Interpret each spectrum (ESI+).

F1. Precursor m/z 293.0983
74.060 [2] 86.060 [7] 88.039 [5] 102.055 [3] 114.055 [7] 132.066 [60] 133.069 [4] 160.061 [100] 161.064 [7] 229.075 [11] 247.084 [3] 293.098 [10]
Level 2: EDTA | C10H16N2O8 | [M+H]+ | C(=O)(O)CN(CCN(CC(=O)O)CC(=O)O)CC(=O)O. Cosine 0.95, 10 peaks. RT = 158 s.
Peak assignments: 74.060 C3H8NO+; 86.060 C4H8NO+; 88.039 C3H6NO2+; 102.055 C4H8NO2+; 114.055 C5H8NO2+; 132.066 C5H10NO3+; 160.061 C6H10NO4+; 293.098 C10H17N2O8+ precursor

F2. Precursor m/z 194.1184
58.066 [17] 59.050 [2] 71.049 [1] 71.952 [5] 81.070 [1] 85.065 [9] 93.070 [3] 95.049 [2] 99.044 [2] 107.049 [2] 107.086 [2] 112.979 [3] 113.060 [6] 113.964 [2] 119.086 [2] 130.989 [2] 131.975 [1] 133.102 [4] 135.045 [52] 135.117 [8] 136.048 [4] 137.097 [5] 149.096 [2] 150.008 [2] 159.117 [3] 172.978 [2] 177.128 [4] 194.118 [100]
The ion is C11H16NO2+. RT = 161 s.
Peak assignments: 58.066 C3H8N+; 85.065 C5H9O+; 93.070 C7H9+; 107.086 C8H11+; 113.060 C6H9O2+; 119.086 C9H11+; 133.102 C10H13+; 135.045 C8H7O2+; 135.117 C10H15+; 137.097 C9H13O+; 149.096 C10H13O+; 194.118 C11H16NO2+ precursor
Possible structures for C11H16NO2 [M]+ (probability): (4-carboxyphenyl)methyl-trimethylazanium, C[N+](C)(C)Cc1ccc(C(=O)O)cc1: 0.30; none of these: 0.70

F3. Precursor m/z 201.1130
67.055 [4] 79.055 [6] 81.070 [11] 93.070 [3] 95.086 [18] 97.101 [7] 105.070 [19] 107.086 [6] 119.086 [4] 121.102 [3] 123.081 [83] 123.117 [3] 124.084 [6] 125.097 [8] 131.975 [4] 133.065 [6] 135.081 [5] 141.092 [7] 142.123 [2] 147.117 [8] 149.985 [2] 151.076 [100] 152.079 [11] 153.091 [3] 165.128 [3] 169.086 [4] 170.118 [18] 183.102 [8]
C10H17O4+; most likely C10H16O4 as [M+H]+. No structure assigned. RT = 171 s.
Peak assignments: 79.055 C6H7+; 81.070 C6H9+; 95.086 C7H11+; 97.101 C7H13+; 105.070 C8H9+; 107.086 C8H11+; 123.081 C8H11O+; 125.097 C8H13O+; 133.065 C9H9O+; 135.081 C9H11O+; 141.092 C8H13O2+; 151.076 C9H11O2+; 169.086 C9H13O3+; 183.102 C10H15O3+
Possible structures for C10H16O4 [M+H]+ (probability): COC(=O)C1C(CC=O)CC(O)C1C: 0.13; COC(=O)C1CC2CCC1C(O)C2O: 0.05; 2-(4-methoxycarbonylcyclohexyl)acetic acid, COC(=O)C1CCC(CC(=O)O)CC1: 0.04; methyl 5-(5-oxooxolan-2-yl)pentanoate, COC(=O)CCCCC1CCC(=O)O1: 0.03; none of these: 0.75

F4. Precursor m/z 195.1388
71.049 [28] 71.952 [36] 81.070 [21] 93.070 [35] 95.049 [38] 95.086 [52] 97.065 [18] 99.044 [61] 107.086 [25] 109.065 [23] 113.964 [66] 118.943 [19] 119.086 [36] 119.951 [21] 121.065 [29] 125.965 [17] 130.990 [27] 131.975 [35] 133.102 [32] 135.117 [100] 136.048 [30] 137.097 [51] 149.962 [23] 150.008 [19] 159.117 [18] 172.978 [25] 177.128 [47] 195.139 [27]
The ion is C12H19O2+. RT = 172 s.
Peak assignments: 71.049 C4H7O+; 81.070 C6H9+; 93.070 C7H9+; 95.049 C6H7O+; 95.086 C7H11+; 97.065 C6H9O+; 99.044 C5H7O2+; 107.086 C8H11+; 109.065 C7H9O+; 119.086 C9H11+; 121.065 C8H9O+; 133.102 C10H13+; 135.117 C10H15+; 137.097 C9H13O+; 159.117 C12H15+; 177.128 C12H17O+; 195.139 C12H19O2+ precursor

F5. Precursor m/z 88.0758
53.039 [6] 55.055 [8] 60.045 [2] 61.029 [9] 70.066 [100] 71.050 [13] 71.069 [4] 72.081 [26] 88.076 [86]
C4H10NO+; most likely C4H9NO as [M+H]+. No structure assigned. RT = 172 s.
Peak assignments: 53.039 C4H5+; 70.066 C4H8N+; 71.050 C4H7O+; 88.076 C4H10NO+ precursor
Possible structures for C4H9NO [M+H]+ (probability): Isobutyramide, CC(C)C(N)=O: 0.38; 3-aminobutan-2-one, CC(=O)C(C)N: 0.05; none of these: 0.57

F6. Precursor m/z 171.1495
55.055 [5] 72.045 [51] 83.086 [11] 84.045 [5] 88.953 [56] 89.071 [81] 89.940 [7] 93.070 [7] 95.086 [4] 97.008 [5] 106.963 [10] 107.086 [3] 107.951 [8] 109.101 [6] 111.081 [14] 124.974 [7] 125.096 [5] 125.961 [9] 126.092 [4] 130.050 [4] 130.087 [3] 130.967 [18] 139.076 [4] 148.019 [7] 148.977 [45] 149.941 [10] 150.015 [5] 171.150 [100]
The ion is C9H19N2O+. RT = 173 s.
Peak assignments: 55.055 C4H7+; 72.045 C3H6NO+; 83.086 C6H11+; 84.045 C4H6NO+; 89.071 C3H9N2O+; 93.070 C7H9+; 95.086 C7H11+; 109.101 C8H13+; 111.081 C7H11O+; 125.096 C8H13O+; 126.092 C7H12NO+; 171.150 C9H19N2O+ precursor
Possible structures for C9H18N2O [M+H]+ (probability): 3-Cyclohexyl-1,1-dimethylurea, CN(C)C(=O)NC1CCCCC1: 0.38; none of these: 0.62

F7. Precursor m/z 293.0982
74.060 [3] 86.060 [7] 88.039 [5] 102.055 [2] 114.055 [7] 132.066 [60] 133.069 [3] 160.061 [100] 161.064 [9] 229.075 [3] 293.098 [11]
EDTA, C10H16N2O8, [M+H]+, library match (level 2). SMILES O=C(O)CN(CCN(CC(=O)O)CC(=O)O)CC(=O)O. (Carboxylic acids and derivatives). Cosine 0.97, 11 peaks. RT = 173 s.
Peak assignments: 74.060 C3H8NO+; 86.060 C4H8NO+; 88.039 C3H6NO2+; 102.055 C4H8NO2+; 114.055 C5H8NO2+; 132.066 C5H10NO3+; 160.061 C6H10NO4+; 293.098 C10H17N2O8+ precursor

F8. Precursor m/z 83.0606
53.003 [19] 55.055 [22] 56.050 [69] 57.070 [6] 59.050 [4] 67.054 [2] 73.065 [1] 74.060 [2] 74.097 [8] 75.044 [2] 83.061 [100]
C4H7N2+; most likely C4H6N2 as [M+H]+. No structure assigned. RT = 174 s.
Peak assignments: 56.050 C3H6N+; 83.061 C4H7N2+ precursor
Possible structures for C4H6N2 [M+H]+ (probability): Fomepizole, Cc1cn[nH]c1: 0.47; 4-methylimidazole, Cc1cnc[nH]1: 0.06; none of these: 0.47

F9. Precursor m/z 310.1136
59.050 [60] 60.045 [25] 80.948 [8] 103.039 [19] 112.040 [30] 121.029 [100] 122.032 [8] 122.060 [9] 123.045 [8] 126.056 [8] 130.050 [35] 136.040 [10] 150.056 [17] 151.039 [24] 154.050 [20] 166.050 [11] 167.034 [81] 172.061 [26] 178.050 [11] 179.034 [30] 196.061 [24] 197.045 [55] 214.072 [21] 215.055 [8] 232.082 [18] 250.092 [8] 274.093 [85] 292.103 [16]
Putatively N-acetylneuraminate (C11H19NO9, [M+H]+): OC1CC(O)(C(=O)O)OC(C(O)C(O)CO)C1N=C(C)O The spectrum does not separate it from Aceneuramic acid (CC(=O)NC(C(O)CC(=O)C(=O)O)C(O)C(O)C(O)CO). Compound class: Organooxygen compounds. RT = 175 s.
Peak assignments: 60.045 C2H6NO+; 103.039 C4H7O3+; 112.040 C5H6NO2+; 121.029 C7H5O2+; 122.060 C7H8NO+; 123.045 C7H7O2+; 126.056 C6H8NO2+; 130.050 C5H8NO3+; 136.040 C7H6NO2+; 150.056 C8H8NO2+; 151.039 C8H7O3+; 154.050 C7H8NO3+; 166.050 C8H8NO3+; 167.034 C8H7O4+; 172.061 C7H10NO4+; 178.050 C9H8NO3+; 179.034 C9H7O4+; 196.061 C9H10NO4+; 197.045 C9H9O5+; 214.072 C9H12NO5+; 215.055 C9H11O6+; 232.082 C9H14NO6+; 250.092 C9H16NO7+; 274.093 C11H16NO7+; 292.103 C11H18NO8+

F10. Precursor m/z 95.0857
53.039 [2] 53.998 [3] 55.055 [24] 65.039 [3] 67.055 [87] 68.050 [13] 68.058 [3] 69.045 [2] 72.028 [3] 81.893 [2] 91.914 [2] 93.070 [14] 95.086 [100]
The ion is C7H11+. RT = 179 s.
Peak assignments: 55.055 C4H7+; 67.055 C5H7+; 95.086 C7H11+ precursor
Possible structures for C7H12O [M+H-H2O]+ (probability): 2E,4Z-Heptadien-1-ol, CCC=CC=CCO: 0.13; none of these: 0.87

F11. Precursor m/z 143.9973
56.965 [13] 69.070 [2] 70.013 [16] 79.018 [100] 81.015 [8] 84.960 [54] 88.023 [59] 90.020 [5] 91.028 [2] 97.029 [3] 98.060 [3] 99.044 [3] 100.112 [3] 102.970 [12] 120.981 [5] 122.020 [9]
No confident match or formula. RT = 182 s

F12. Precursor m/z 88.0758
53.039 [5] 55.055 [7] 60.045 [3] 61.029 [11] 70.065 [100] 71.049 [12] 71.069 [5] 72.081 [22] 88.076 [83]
C4H10NO+; most likely C4H9NO as [M+H]+. No structure assigned. RT = 183 s.
Peak assignments: 53.039 C4H5+; 70.065 C4H8N+; 71.049 C4H7O+; 88.076 C4H10NO+ precursor
Possible structures for C4H9NO [M+H]+ (probability): Isobutyramide, CC(C)C(N)=O: 0.38; 3-aminobutan-2-one, CC(=O)C(C)N: 0.05; none of these: 0.57

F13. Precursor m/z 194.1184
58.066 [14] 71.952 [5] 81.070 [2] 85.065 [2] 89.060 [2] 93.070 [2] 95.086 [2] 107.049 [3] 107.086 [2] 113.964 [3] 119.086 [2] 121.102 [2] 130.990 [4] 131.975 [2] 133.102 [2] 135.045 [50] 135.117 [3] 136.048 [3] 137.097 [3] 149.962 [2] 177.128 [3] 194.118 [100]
The ion is C11H16NO2+. RT = 186 s.
Peak assignments: 58.066 C3H8N+; 81.070 C6H9+; 107.049 C7H7O+; 107.086 C8H11+; 119.086 C9H11+; 135.045 C8H7O2+; 135.117 C10H15+; 137.097 C9H13O+; 194.118 C11H16NO2+ precursor
Possible structures for C11H16NO2 [M]+ (probability): (4-carboxyphenyl)methyl-trimethylazanium, C[N+](C)(C)Cc1ccc(C(=O)O)cc1: 0.30; none of these: 0.70

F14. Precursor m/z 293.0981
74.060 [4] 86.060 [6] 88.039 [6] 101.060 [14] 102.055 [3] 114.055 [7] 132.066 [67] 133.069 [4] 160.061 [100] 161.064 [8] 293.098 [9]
C10H16N2O8, seen as [M+H]+. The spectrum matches EDTA, C(C(=O)O)N(CCN(CC(=O)O)CC(=O)O)CC(=O)O (MSI level 2). A positional isomer or stereoisomer could give the same spectrum. RT = 188 s.
Peak assignments: 74.060 C3H8NO+; 86.060 C4H8NO+; 88.039 C3H6NO2+; 102.055 C4H8NO2+; 114.055 C5H8NO2+; 132.066 C5H10NO3+; 160.061 C6H10NO4+; 293.098 C10H17N2O8+ precursor

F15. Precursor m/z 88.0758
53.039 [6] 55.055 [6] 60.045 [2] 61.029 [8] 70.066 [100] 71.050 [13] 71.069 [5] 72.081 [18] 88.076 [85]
The ion is C4H10NO+. RT = 194 s.
Peak assignments: 53.039 C4H5+; 70.066 C4H8N+; 71.050 C4H7O+; 88.076 C4H10NO+ precursor

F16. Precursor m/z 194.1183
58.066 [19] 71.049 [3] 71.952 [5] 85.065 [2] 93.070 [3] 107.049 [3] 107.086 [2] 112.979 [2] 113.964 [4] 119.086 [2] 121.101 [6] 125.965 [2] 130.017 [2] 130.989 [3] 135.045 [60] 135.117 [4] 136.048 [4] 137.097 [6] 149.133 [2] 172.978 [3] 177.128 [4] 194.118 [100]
The ion is C11H16NO2+. RT = 198 s.
Peak assignments: 58.066 C3H8N+; 71.049 C4H7O+; 93.070 C7H9+; 107.049 C7H7O+; 121.101 C9H13+; 135.045 C8H7O2+; 135.117 C10H15+; 137.097 C9H13O+; 194.118 C11H16NO2+ precursor
Possible structures for C11H16NO2 [M]+ (probability): (4-carboxyphenyl)methyl-trimethylazanium, C[N+](C)(C)Cc1ccc(C(=O)O)cc1: 0.30; none of these: 0.70

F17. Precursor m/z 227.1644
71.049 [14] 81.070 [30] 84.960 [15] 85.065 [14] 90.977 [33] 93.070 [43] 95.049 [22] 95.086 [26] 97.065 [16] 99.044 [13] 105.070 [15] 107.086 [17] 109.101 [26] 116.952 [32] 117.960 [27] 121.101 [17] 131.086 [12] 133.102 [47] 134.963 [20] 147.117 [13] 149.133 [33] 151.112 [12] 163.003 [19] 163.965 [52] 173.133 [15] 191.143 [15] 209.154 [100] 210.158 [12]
The ion is C13H23O3+. RT = 201 s.
Peak assignments: 71.049 C4H7O+; 81.070 C6H9+; 85.065 C5H9O+; 93.070 C7H9+; 95.049 C6H7O+; 95.086 C7H11+; 97.065 C6H9O+; 99.044 C5H7O2+; 105.070 C8H9+; 107.086 C8H11+; 109.101 C8H13+; 121.101 C9H13+; 131.086 C10H11+; 133.102 C10H13+; 147.117 C11H15+; 149.133 C11H17+; 151.112 C10H15O+; 173.133 C13H17+; 191.143 C13H19O+; 209.154 C13H21O2+

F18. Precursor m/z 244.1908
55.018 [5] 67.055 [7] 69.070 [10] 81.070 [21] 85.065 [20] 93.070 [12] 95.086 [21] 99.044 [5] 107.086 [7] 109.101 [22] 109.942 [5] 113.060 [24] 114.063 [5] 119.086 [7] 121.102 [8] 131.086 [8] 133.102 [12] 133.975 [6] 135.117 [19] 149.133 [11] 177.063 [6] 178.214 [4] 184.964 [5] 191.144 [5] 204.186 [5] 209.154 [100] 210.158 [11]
C13H26NO3+; most likely C13H22O3 as [M+NH4]+. No structure assigned. RT = 202 s.
Peak assignments: 55.018 C3H3O+; 67.055 C5H7+; 69.070 C5H9+; 81.070 C6H9+; 85.065 C5H9O+; 93.070 C7H9+; 95.086 C7H11+; 99.044 C5H7O2+; 107.086 C8H11+; 109.101 C8H13+; 113.060 C6H9O2+; 119.086 C9H11+; 121.102 C9H13+; 131.086 C10H11+; 133.102 C10H13+; 135.117 C10H15+; 149.133 C11H17+; 191.144 C13H19O+; 209.154 C13H21O2+
Possible structures for C13H22O3 [M+NH4]+ (probability): tridecane-2,5,12-trione, CC(=O)CCCCCCC(=O)CCC(C)=O: 0.11; none of these: 0.89

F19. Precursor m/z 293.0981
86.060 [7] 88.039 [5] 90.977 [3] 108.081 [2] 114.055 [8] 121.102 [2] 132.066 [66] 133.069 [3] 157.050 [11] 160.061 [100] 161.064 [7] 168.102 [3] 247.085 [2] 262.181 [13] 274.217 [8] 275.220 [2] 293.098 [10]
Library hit: EDTA; C10H16N2O8; [M+H]+; O=C(O)CN(CCN(CC(=O)O)CC(=O)O)CC(=O)O. Stereochemistry is not determined. Belongs to Carboxylic acids and derivatives. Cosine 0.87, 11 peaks. RT = 203 s.
Peak assignments: 86.060 C4H8NO+; 88.039 C3H6NO2+; 114.055 C5H8NO2+; 132.066 C5H10NO3+; 160.061 C6H10NO4+; 293.098 C10H17N2O8+ precursor

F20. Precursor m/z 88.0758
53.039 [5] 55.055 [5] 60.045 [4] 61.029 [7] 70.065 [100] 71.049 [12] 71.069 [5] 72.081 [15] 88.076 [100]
The ion is C4H10NO+. RT = 204 s.
Peak assignments: 53.039 C4H5+; 60.045 C2H6NO+; 70.065 C4H8N+; 71.049 C4H7O+; 88.076 C4H10NO+ precursor

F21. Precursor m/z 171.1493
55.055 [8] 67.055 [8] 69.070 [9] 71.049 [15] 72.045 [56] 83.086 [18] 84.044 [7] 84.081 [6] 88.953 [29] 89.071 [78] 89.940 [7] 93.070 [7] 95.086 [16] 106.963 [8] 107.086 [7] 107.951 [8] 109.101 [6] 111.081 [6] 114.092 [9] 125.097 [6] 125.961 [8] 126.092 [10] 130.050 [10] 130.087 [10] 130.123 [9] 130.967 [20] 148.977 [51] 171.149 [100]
The ion is C9H19N2O+. RT = 208 s.
Peak assignments: 55.055 C4H7+; 67.055 C5H7+; 69.070 C5H9+; 71.049 C4H7O+; 72.045 C3H6NO+; 83.086 C6H11+; 84.044 C4H6NO+; 84.081 C5H10N+; 89.071 C3H9N2O+; 93.070 C7H9+; 95.086 C7H11+; 107.086 C8H11+; 109.101 C8H13+; 111.081 C7H11O+; 114.092 C6H12NO+; 125.097 C8H13O+; 126.092 C7H12NO+; 130.123 C7H16NO+; 171.149 C9H19N2O+ precursor
Possible structures for C9H18N2O [M+H]+ (probability): 3-Cyclohexyl-1,1-dimethylurea, CN(C)C(=O)NC1CCCCC1: 0.37; none of these: 0.63

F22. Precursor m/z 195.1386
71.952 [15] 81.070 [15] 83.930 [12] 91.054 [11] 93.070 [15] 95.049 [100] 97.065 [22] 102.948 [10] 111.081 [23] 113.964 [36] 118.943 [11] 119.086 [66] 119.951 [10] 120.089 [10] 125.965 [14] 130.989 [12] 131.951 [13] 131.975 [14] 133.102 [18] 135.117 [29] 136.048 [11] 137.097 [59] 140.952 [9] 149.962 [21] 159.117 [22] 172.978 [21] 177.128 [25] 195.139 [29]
The ion is C12H19O2+. RT = 209 s.
Peak assignments: 81.070 C6H9+; 91.054 C7H7+; 93.070 C7H9+; 95.049 C6H7O+; 97.065 C6H9O+; 111.081 C7H11O+; 119.086 C9H11+; 133.102 C10H13+; 135.117 C10H15+; 137.097 C9H13O+; 159.117 C12H15+; 177.128 C12H17O+; 195.139 C12H19O2+ precursor

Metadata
Organism or sample type: Mus musculus
Mass spectrometer: Q Exactive
Study design: Plasma from mice raised for 10 weeks under normal oxygen, intermittent hypoxia or intermittent hypercapnia, as a model of obstructive sleep apnea.
This injection: material: blood plasma; time: 10 weeks
Title: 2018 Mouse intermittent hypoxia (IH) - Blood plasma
